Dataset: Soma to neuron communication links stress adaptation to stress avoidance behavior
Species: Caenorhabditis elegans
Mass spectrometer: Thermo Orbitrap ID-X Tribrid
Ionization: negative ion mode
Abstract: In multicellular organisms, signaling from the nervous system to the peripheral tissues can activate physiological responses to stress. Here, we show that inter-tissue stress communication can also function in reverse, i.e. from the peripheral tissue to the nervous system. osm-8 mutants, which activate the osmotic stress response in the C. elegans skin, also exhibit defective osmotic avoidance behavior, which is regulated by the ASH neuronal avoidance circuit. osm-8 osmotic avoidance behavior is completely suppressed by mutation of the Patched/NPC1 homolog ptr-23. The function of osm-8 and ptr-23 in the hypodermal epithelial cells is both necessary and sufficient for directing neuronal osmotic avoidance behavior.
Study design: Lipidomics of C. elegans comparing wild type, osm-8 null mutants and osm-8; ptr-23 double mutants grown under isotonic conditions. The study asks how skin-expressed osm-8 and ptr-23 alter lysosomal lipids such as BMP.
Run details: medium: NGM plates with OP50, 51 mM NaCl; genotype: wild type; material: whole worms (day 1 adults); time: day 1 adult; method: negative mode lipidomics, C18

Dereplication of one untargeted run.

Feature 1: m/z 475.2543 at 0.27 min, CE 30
59.014 100 C2H3O2-
61.988 48
87.009 43 C3H3O3-
217.004 42
333.918 39
Annotation?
Composition C23H39O10-; not identified further. Another ion of the same compound would help confirm this.

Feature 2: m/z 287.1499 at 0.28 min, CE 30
59.014 100 C2H3O2-
87.009 11 C3H3O3-
99.045 11 C5H7O2-
111.908 11
What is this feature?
Composition C14H23O6-; not identified further.

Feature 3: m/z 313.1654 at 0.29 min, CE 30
59.014 100 C2H3O2-
64.026 17
87.009 22 C3H3O3-
308.030 17
Identity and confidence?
Composition C16H25O6-; not identified further.
